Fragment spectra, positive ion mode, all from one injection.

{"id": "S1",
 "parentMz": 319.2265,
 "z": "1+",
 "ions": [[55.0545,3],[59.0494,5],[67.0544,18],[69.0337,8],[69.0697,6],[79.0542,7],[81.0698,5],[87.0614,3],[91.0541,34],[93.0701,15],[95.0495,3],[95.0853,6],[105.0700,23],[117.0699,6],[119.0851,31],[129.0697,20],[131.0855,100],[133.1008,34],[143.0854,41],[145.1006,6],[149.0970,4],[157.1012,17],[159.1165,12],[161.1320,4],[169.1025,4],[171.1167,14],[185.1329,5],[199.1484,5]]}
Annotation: Ion C20H31O3+, likely [M+H]+ of C20H30O3; structure open. Estimated probability 0.75. Elutes at 4.9 min.
Assigned peaks: 59.0494 C3H7O+; 67.0544 C5H7+; 69.0337 C4H5O+; 69.0697 C5H9+; 79.0542 C6H7+; 81.0698 C6H9+; 91.0541 C7H7+; 93.0701 C7H9+; 95.0853 C7H11+; 105.0700 C8H9+; 117.0699 C9H9+; 119.0851 C9H11+; 129.0697 C10H9+; 131.0855 C10H11+; 133.1008 C10H13+; 143.0854 C11H11+; 145.1006 C11H13+; 157.1012 C12H13+; 159.1165 C12H15+; 171.1167 C13H15+; 185.1329 C14H17+; 199.1484 C15H19+

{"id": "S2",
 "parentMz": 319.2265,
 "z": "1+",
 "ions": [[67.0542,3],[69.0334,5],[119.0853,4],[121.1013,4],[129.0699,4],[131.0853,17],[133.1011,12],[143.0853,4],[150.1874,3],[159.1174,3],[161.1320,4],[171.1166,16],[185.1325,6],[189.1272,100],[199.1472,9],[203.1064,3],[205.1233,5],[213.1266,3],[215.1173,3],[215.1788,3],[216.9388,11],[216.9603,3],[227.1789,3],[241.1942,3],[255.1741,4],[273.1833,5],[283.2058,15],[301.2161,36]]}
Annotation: Composition C20H31O3+; not identified further. Estimated probability 1.00. Elutes at 4.9 min.
Assigned peaks: 69.0334 C4H5O+; 119.0853 C9H11+; 131.0853 C10H11+; 133.1011 C10H13+; 143.0853 C11H11+; 161.1320 C12H17+; 171.1166 C13H15+; 185.1325 C14H17+; 189.1272 C13H17O+; 199.1472 C15H19+; 283.2058 C20H27O+; 301.2161 C20H29O2+

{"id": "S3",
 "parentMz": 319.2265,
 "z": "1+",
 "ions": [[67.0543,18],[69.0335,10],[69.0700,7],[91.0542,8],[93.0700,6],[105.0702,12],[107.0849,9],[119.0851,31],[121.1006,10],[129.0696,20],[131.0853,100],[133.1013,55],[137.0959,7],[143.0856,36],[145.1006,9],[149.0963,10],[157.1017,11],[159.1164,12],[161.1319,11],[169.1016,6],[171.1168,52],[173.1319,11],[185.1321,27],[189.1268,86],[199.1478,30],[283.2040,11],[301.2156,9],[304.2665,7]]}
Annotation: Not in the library, but it fragments like 19 norandrosterone (CC12CCC3C4CCC(O)CC4CCC3C1CCC2=O) offset by +42.0106 = +C2H2O. Likely C20H30O3, observed as [M+H]+. The formula is firmer than the structure. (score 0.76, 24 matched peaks). Elutes at 4.9 min.
Assigned peaks: 67.0543 C5H7+; 69.0700 C5H9+; 91.0542 C7H7+; 93.0700 C7H9+; 105.0702 C8H9+; 107.0849 C8H11+; 119.0851 C9H11+; 121.1006 C9H13+; 129.0696 C10H9+; 131.0853 C10H11+; 133.1013 C10H13+; 137.0959 C9H13O+; 143.0856 C11H11+; 145.1006 C11H13+; 149.0963 C10H13O+; 157.1017 C12H13+; 159.1164 C12H15+; 161.1319 C12H17+; 171.1168 C13H15+; 173.1319 C13H17+; 185.1321 C14H17+; 189.1268 C13H17O+; 199.1478 C15H19+

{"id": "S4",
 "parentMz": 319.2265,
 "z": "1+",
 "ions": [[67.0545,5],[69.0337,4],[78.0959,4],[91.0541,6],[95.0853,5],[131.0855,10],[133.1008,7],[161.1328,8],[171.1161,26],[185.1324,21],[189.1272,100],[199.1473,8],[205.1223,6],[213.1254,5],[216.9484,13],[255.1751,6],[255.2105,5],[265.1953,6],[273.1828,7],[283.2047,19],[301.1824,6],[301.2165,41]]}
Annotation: Composition C20H31O3+; not identified further. Estimated probability 1.00. Elutes at 4.9 min.
Assigned peaks: 67.0545 C5H7+; 69.0337 C4H5O+; 91.0541 C7H7+; 95.0853 C7H11+; 131.0855 C10H11+; 133.1008 C10H13+; 161.1328 C12H17+; 171.1161 C13H15+; 185.1324 C14H17+; 189.1272 C13H17O+; 199.1473 C15H19+; 205.1223 C13H17O2+; 255.1751 C18H23O+; 255.2105 C19H27+; 265.1953 C20H25+; 283.2047 C20H27O+; 301.2165 C20H29O2+

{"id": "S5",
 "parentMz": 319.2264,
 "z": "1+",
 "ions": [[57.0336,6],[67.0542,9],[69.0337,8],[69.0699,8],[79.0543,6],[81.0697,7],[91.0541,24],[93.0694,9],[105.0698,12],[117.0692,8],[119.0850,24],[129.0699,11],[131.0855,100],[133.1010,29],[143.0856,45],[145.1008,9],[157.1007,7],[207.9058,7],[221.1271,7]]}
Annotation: Composition C20H31O3+; not identified further. Estimated probability 1.00. Elutes at 4.9 min.
Assigned peaks: 57.0336 C3H5O+; 67.0542 C5H7+; 69.0337 C4H5O+; 69.0699 C5H9+; 79.0543 C6H7+; 81.0697 C6H9+; 91.0541 C7H7+; 93.0694 C7H9+; 105.0698 C8H9+; 117.0692 C9H9+; 119.0850 C9H11+; 129.0699 C10H9+; 131.0855 C10H11+; 133.1010 C10H13+; 143.0856 C11H11+; 145.1008 C11H13+; 157.1007 C12H13+

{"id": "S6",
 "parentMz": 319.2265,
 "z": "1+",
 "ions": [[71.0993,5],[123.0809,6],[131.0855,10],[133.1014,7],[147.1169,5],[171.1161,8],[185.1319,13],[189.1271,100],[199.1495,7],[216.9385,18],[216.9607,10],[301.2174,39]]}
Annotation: Composition C20H31O3+; not identified further. Estimated probability 1.00. Elutes at 4.9 min.
Assigned peaks: 123.0809 C8H11O+; 131.0855 C10H11+; 133.1014 C10H13+; 147.1169 C11H15+; 171.1161 C13H15+; 185.1319 C14H17+; 189.1271 C13H17O+
Possible structures for C20H30O3 [M+H]+ (probability): 8-(4-hexylphenyl)-8-oxooctanoic acid, CCCCCCc1ccc(C(=O)CCCCCCC(=O)O)cc1, p=0.12; abieta-8,11,13-triene-7,15,18-triol, CC(C)(O)c1ccc2c(c1)C(O)CC1C(C)(CO)CCCC21C, p=0.03; none of these, p=0.85

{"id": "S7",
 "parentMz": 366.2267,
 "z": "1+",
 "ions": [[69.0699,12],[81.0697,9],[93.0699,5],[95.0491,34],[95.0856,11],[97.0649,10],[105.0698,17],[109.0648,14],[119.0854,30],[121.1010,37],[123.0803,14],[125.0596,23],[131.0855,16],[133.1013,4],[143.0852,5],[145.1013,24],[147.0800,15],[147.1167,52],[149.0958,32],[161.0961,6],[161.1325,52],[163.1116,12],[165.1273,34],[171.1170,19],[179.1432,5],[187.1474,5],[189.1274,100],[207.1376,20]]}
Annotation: Ion C20H32NO5+, likely [M+NH4]+ of C20H28O5; structure open. Estimated probability 0.96. Elutes at 5.5 min.
Assigned peaks: 69.0699 C5H9+; 81.0697 C6H9+; 93.0699 C7H9+; 95.0491 C6H7O+; 95.0856 C7H11+; 97.0649 C6H9O+; 105.0698 C8H9+; 109.0648 C7H9O+; 119.0854 C9H11+; 121.1010 C9H13+; 123.0803 C8H11O+; 125.0596 C7H9O2+; 131.0855 C10H11+; 133.1013 C10H13+; 143.0852 C11H11+; 145.1013 C11H13+; 147.0800 C10H11O+; 147.1167 C11H15+; 149.0958 C10H13O+; 161.0961 C11H13O+; 161.1325 C12H17+; 163.1116 C11H15O+; 165.1273 C11H17O+; 171.1170 C13H15+; 179.1432 C12H19O+; 187.1474 C14H19+; 189.1274 C13H17O+; 207.1376 C13H19O2+

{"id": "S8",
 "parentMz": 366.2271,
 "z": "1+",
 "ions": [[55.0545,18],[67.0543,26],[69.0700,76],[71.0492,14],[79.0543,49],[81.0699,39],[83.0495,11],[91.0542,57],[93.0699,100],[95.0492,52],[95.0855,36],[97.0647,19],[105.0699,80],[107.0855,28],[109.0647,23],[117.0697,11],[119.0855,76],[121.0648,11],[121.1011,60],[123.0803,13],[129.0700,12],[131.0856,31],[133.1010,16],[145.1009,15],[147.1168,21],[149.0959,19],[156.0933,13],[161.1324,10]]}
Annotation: Ion C20H32NO5+, likely [M+NH4]+ of C20H28O5; structure open. Estimated probability 0.95. Elutes at 5.5 min.
Assigned peaks: 55.0545 C4H7+; 67.0543 C5H7+; 69.0700 C5H9+; 71.0492 C4H7O+; 79.0543 C6H7+; 81.0699 C6H9+; 83.0495 C5H7O+; 91.0542 C7H7+; 93.0699 C7H9+; 95.0492 C6H7O+; 95.0855 C7H11+; 97.0647 C6H9O+; 105.0699 C8H9+; 107.0855 C8H11+; 109.0647 C7H9O+; 117.0697 C9H9+; 119.0855 C9H11+; 121.0648 C8H9O+; 121.1011 C9H13+; 123.0803 C8H11O+; 129.0700 C10H9+; 131.0856 C10H11+; 133.1010 C10H13+; 145.1009 C11H13+; 147.1168 C11H15+; 149.0959 C10H13O+; 156.0933 C12H12+•; 161.1324 C12H17+
Possible structures for C20H28O5 [M+NH4]+ (probability): Eunicea sesquiterpenoid 7, C=C1CCC(C(C)=O)C(OC(=O)C=CC(C)(C)O)C=C(C)CCC1=O, p=0.15; none of these, p=0.85

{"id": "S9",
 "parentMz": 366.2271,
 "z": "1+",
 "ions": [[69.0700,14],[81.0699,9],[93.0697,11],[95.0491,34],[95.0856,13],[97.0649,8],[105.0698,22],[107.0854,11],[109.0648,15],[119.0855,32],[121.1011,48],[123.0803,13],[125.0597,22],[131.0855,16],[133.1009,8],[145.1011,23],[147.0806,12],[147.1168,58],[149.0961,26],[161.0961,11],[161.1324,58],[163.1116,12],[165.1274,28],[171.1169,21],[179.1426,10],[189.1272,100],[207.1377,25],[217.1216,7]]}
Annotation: Composition C20H32NO5+; not identified further. Estimated probability 1.00. Elutes at 5.5 min.
Assigned peaks: 69.0700 C5H9+; 81.0699 C6H9+; 93.0697 C7H9+; 95.0491 C6H7O+; 95.0856 C7H11+; 97.0649 C6H9O+; 105.0698 C8H9+; 107.0854 C8H11+; 109.0648 C7H9O+; 119.0855 C9H11+; 121.1011 C9H13+; 123.0803 C8H11O+; 125.0597 C7H9O2+; 131.0855 C10H11+; 133.1009 C10H13+; 145.1011 C11H13+; 147.0806 C10H11O+; 147.1168 C11H15+; 149.0961 C10H13O+; 161.0961 C11H13O+; 161.1324 C12H17+; 163.1116 C11H15O+; 165.1274 C11H17O+; 171.1169 C13H15+; 179.1426 C12H19O+; 189.1272 C13H17O+; 207.1377 C13H19O2+; 217.1216 C14H17O2+

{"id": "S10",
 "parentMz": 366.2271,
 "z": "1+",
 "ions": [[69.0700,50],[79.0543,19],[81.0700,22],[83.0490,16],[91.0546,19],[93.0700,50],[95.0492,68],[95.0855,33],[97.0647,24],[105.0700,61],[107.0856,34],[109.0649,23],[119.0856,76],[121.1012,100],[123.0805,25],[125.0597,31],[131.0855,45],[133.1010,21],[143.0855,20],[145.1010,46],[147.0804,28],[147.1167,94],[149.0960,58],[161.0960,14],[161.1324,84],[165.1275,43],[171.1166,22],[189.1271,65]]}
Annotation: Composition C20H32NO5+; not identified further. Estimated probability 1.00. Elutes at 5.5 min.
Assigned peaks: 69.0700 C5H9+; 79.0543 C6H7+; 81.0700 C6H9+; 83.0490 C5H7O+; 91.0546 C7H7+; 93.0700 C7H9+; 95.0492 C6H7O+; 95.0855 C7H11+; 97.0647 C6H9O+; 105.0700 C8H9+; 107.0856 C8H11+; 109.0649 C7H9O+; 119.0856 C9H11+; 121.1012 C9H13+; 123.0805 C8H11O+; 125.0597 C7H9O2+; 131.0855 C10H11+; 133.1010 C10H13+; 143.0855 C11H11+; 145.1010 C11H13+; 147.0804 C10H11O+; 147.1167 C11H15+; 149.0960 C10H13O+; 161.0960 C11H13O+; 161.1324 C12H17+; 165.1275 C11H17O+; 171.1166 C13H15+; 189.1271 C13H17O+

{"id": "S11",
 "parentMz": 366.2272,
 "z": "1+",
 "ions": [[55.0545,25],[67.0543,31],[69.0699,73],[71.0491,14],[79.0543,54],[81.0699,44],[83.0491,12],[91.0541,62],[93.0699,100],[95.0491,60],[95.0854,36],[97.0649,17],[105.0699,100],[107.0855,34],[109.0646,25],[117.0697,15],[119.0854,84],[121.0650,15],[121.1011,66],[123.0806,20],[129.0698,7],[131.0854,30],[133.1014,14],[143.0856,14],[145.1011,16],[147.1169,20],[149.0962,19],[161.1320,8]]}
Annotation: Ion C20H32NO5+, likely [M+NH4]+ of C20H28O5; structure open. Estimated probability 0.95. Elutes at 5.5 min.
Assigned peaks: 55.0545 C4H7+; 67.0543 C5H7+; 69.0699 C5H9+; 71.0491 C4H7O+; 79.0543 C6H7+; 81.0699 C6H9+; 83.0491 C5H7O+; 91.0541 C7H7+; 93.0699 C7H9+; 95.0491 C6H7O+; 95.0854 C7H11+; 97.0649 C6H9O+; 105.0699 C8H9+; 107.0855 C8H11+; 109.0646 C7H9O+; 117.0697 C9H9+; 119.0854 C9H11+; 121.0650 C8H9O+; 121.1011 C9H13+; 123.0806 C8H11O+; 129.0698 C10H9+; 131.0854 C10H11+; 133.1014 C10H13+; 143.0856 C11H11+; 145.1011 C11H13+; 147.1169 C11H15+; 149.0962 C10H13O+; 161.1320 C12H17+
Possible structures for C20H28O5 [M+NH4]+ (probability): Eunicea sesquiterpenoid 7, C=C1CCC(C(C)=O)C(OC(=O)C=CC(C)(C)O)C=C(C)CCC1=O, p=0.15; none of these, p=0.85

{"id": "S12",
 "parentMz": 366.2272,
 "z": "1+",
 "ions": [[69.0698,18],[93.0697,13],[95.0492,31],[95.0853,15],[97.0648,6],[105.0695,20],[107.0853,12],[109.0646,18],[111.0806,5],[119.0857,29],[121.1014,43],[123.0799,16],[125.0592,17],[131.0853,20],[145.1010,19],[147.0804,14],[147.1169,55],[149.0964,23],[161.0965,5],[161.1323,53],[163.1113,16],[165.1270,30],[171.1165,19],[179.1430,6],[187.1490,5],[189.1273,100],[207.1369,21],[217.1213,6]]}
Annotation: Composition C20H32NO5+; not identified further. Estimated probability 1.00. Elutes at 5.5 min.
Assigned peaks: 69.0698 C5H9+; 93.0697 C7H9+; 95.0492 C6H7O+; 95.0853 C7H11+; 97.0648 C6H9O+; 105.0695 C8H9+; 107.0853 C8H11+; 109.0646 C7H9O+; 111.0806 C7H11O+; 119.0857 C9H11+; 121.1014 C9H13+; 123.0799 C8H11O+; 125.0592 C7H9O2+; 131.0853 C10H11+; 145.1010 C11H13+; 147.0804 C10H11O+; 147.1169 C11H15+; 149.0964 C10H13O+; 161.0965 C11H13O+; 161.1323 C12H17+; 163.1113 C11H15O+; 165.1270 C11H17O+; 171.1165 C13H15+; 179.1430 C12H19O+; 187.1490 C14H19+; 189.1273 C13H17O+; 207.1369 C13H19O2+; 217.1213 C14H17O2+

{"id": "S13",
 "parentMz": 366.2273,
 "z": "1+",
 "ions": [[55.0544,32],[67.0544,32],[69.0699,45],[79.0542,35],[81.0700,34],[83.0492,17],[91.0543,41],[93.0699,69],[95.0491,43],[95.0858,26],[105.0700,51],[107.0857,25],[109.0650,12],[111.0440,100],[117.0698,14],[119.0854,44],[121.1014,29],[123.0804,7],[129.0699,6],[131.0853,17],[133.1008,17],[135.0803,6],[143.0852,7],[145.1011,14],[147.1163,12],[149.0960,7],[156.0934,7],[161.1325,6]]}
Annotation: Ion C20H32NO5+, likely [M+NH4]+ of C20H28O5; structure open. Estimated probability 0.94. Elutes at 5.6 min.
Assigned peaks: 55.0544 C4H7+; 67.0544 C5H7+; 69.0699 C5H9+; 79.0542 C6H7+; 81.0700 C6H9+; 83.0492 C5H7O+; 91.0543 C7H7+; 93.0699 C7H9+; 95.0491 C6H7O+; 95.0858 C7H11+; 105.0700 C8H9+; 107.0857 C8H11+; 109.0650 C7H9O+; 111.0440 C6H7O2+; 117.0698 C9H9+; 119.0854 C9H11+; 121.1014 C9H13+; 123.0804 C8H11O+; 129.0699 C10H9+; 131.0853 C10H11+; 133.1008 C10H13+; 135.0803 C9H11O+; 143.0852 C11H11+; 145.1011 C11H13+; 147.1163 C11H15+; 149.0960 C10H13O+; 161.1325 C12H17+
Possible structures for C20H28O5 [M+NH4]+ (probability): Eunicea sesquiterpenoid 7, C=C1CCC(C(C)=O)C(OC(=O)C=CC(C)(C)O)C=C(C)CCC1=O, p=0.15; none of these, p=0.85

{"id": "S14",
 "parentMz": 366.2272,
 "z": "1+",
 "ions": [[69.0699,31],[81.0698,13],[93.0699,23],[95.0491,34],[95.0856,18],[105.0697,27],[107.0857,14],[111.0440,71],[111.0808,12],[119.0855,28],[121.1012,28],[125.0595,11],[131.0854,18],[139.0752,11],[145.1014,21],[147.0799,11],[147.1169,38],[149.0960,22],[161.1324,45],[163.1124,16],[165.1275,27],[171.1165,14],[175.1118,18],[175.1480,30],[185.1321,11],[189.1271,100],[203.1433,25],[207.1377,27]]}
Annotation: Composition C20H32NO5+; not identified further. Estimated probability 1.00. Elutes at 5.6 min.
Assigned peaks: 69.0699 C5H9+; 81.0698 C6H9+; 93.0699 C7H9+; 95.0491 C6H7O+; 95.0856 C7H11+; 105.0697 C8H9+; 107.0857 C8H11+; 111.0440 C6H7O2+; 111.0808 C7H11O+; 119.0855 C9H11+; 121.1012 C9H13+; 125.0595 C7H9O2+; 131.0854 C10H11+; 139.0752 C8H11O2+; 145.1014 C11H13+; 147.0799 C10H11O+; 147.1169 C11H15+; 149.0960 C10H13O+; 161.1324 C12H17+; 163.1124 C11H15O+; 165.1275 C11H17O+; 171.1165 C13H15+; 175.1118 C12H15O+; 175.1480 C13H19+; 185.1321 C14H17+; 189.1271 C13H17O+; 203.1433 C14H19O+; 207.1377 C13H19O2+

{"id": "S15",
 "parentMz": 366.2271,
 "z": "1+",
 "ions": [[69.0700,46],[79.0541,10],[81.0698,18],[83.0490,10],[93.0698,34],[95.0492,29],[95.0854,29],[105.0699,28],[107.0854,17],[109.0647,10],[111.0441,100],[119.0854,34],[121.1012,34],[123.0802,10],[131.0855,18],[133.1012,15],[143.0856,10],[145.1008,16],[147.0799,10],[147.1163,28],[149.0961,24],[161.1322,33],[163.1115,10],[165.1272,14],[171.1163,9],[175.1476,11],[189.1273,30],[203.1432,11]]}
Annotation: Composition C20H32NO5+; not identified further. Estimated probability 1.00. Elutes at 5.6 min.
Assigned peaks: 69.0700 C5H9+; 79.0541 C6H7+; 81.0698 C6H9+; 83.0490 C5H7O+; 93.0698 C7H9+; 95.0492 C6H7O+; 95.0854 C7H11+; 105.0699 C8H9+; 107.0854 C8H11+; 109.0647 C7H9O+; 111.0441 C6H7O2+; 119.0854 C9H11+; 121.1012 C9H13+; 123.0802 C8H11O+; 131.0855 C10H11+; 133.1012 C10H13+; 143.0856 C11H11+; 145.1008 C11H13+; 147.0799 C10H11O+; 147.1163 C11H15+; 149.0961 C10H13O+; 161.1322 C12H17+; 163.1115 C11H15O+; 165.1272 C11H17O+; 171.1163 C13H15+; 175.1476 C13H19+; 189.1273 C13H17O+; 203.1432 C14H19O+

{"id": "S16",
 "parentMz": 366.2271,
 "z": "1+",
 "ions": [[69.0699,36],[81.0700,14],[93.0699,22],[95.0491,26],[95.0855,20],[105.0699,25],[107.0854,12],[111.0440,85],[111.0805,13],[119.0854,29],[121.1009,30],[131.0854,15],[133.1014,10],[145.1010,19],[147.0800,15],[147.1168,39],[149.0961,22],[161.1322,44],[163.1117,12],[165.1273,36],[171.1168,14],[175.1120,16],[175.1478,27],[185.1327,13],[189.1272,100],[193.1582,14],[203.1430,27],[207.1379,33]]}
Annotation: Composition C20H32NO5+; not identified further. Estimated probability 1.00. Elutes at 5.6 min.
Assigned peaks: 69.0699 C5H9+; 81.0700 C6H9+; 93.0699 C7H9+; 95.0491 C6H7O+; 95.0855 C7H11+; 105.0699 C8H9+; 107.0854 C8H11+; 111.0440 C6H7O2+; 111.0805 C7H11O+; 119.0854 C9H11+; 121.1009 C9H13+; 131.0854 C10H11+; 133.1014 C10H13+; 145.1010 C11H13+; 147.0800 C10H11O+; 147.1168 C11H15+; 149.0961 C10H13O+; 161.1322 C12H17+; 163.1117 C11H15O+; 165.1273 C11H17O+; 171.1168 C13H15+; 175.1120 C12H15O+; 175.1478 C13H19+; 185.1327 C14H17+; 189.1272 C13H17O+; 193.1582 C13H21O+; 203.1430 C14H19O+; 207.1379 C13H19O2+

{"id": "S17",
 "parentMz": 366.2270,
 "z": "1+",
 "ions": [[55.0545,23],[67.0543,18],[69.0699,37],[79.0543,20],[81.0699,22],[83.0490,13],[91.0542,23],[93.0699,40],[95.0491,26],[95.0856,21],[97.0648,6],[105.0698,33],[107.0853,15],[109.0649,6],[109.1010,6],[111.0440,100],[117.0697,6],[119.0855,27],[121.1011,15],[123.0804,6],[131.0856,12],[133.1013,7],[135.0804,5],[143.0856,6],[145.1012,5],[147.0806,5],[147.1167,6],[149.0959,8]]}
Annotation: Ion C20H32NO5+, likely [M+NH4]+ of C20H28O5; structure open. Estimated probability 0.97. Elutes at 5.6 min.
Assigned peaks: 55.0545 C4H7+; 67.0543 C5H7+; 69.0699 C5H9+; 79.0543 C6H7+; 81.0699 C6H9+; 83.0490 C5H7O+; 91.0542 C7H7+; 93.0699 C7H9+; 95.0491 C6H7O+; 95.0856 C7H11+; 97.0648 C6H9O+; 105.0698 C8H9+; 107.0853 C8H11+; 109.0649 C7H9O+; 109.1010 C8H13+; 111.0440 C6H7O2+; 117.0697 C9H9+; 119.0855 C9H11+; 121.1011 C9H13+; 123.0804 C8H11O+; 131.0856 C10H11+; 133.1013 C10H13+; 135.0804 C9H11O+; 143.0856 C11H11+; 145.1012 C11H13+; 147.0806 C10H11O+; 147.1167 C11H15+; 149.0959 C10H13O+

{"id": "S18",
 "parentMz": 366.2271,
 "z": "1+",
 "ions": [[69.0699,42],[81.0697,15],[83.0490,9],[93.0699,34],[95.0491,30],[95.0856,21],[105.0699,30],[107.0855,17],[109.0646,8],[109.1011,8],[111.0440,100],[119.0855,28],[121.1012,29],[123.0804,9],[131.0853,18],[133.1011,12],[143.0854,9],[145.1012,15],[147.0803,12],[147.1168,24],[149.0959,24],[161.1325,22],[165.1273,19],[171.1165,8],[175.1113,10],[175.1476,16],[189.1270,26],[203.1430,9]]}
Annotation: Composition C20H32NO5+; not identified further. Estimated probability 1.00. Elutes at 5.6 min.
Assigned peaks: 69.0699 C5H9+; 81.0697 C6H9+; 83.0490 C5H7O+; 93.0699 C7H9+; 95.0491 C6H7O+; 95.0856 C7H11+; 105.0699 C8H9+; 107.0855 C8H11+; 109.0646 C7H9O+; 109.1011 C8H13+; 111.0440 C6H7O2+; 119.0855 C9H11+; 121.1012 C9H13+; 123.0804 C8H11O+; 131.0853 C10H11+; 133.1011 C10H13+; 143.0854 C11H11+; 145.1012 C11H13+; 147.0803 C10H11O+; 147.1168 C11H15+; 149.0959 C10H13O+; 161.1325 C12H17+; 165.1273 C11H17O+; 171.1165 C13H15+; 175.1113 C12H15O+; 175.1476 C13H19+; 189.1270 C13H17O+; 203.1430 C14H19O+

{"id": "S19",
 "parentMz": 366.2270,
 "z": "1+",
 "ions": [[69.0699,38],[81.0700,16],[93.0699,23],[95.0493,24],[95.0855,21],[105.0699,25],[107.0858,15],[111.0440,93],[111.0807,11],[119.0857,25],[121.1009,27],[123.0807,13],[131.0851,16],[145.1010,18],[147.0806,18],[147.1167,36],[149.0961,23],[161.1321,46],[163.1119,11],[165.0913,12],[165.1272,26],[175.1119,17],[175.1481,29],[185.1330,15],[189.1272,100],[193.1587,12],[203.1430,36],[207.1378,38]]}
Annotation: Composition C20H32NO5+; not identified further. Estimated probability 1.00. Elutes at 5.7 min.
Assigned peaks: 69.0699 C5H9+; 81.0700 C6H9+; 93.0699 C7H9+; 95.0493 C6H7O+; 95.0855 C7H11+; 105.0699 C8H9+; 107.0858 C8H11+; 111.0440 C6H7O2+; 111.0807 C7H11O+; 119.0857 C9H11+; 121.1009 C9H13+; 123.0807 C8H11O+; 131.0851 C10H11+; 145.1010 C11H13+; 147.0806 C10H11O+; 147.1167 C11H15+; 149.0961 C10H13O+; 161.1321 C12H17+; 163.1119 C11H15O+; 165.0913 C10H13O2+; 165.1272 C11H17O+; 175.1119 C12H15O+; 175.1481 C13H19+; 185.1330 C14H17+; 189.1272 C13H17O+; 193.1587 C13H21O+; 203.1430 C14H19O+; 207.1378 C13H19O2+

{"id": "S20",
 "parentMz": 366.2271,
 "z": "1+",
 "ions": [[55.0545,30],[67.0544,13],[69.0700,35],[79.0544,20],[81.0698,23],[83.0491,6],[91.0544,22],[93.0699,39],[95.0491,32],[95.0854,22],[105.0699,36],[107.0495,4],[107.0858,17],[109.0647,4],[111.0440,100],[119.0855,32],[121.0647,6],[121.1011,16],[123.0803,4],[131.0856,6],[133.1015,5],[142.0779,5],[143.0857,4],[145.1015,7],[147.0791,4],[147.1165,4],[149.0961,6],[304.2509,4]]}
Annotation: Ion C20H32NO5+, likely [M+NH4]+ of C20H28O5; structure open. Estimated probability 0.97. Elutes at 5.7 min.
Assigned peaks: 55.0545 C4H7+; 67.0544 C5H7+; 69.0700 C5H9+; 79.0544 C6H7+; 81.0698 C6H9+; 83.0491 C5H7O+; 91.0544 C7H7+; 93.0699 C7H9+; 95.0491 C6H7O+; 95.0854 C7H11+; 105.0699 C8H9+; 107.0858 C8H11+; 109.0647 C7H9O+; 111.0440 C6H7O2+; 119.0855 C9H11+; 121.0647 C8H9O+; 121.1011 C9H13+; 131.0856 C10H11+; 133.1015 C10H13+; 145.1015 C11H13+; 147.1165 C11H15+; 149.0961 C10H13O+

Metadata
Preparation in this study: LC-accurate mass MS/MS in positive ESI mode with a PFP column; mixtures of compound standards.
Material: mixture of reference compounds (metabolites and exposome chemicals)
Method: positive ESI, PFP column
Run type: standard
Title: 2022 CASMI Contest - Raw Data
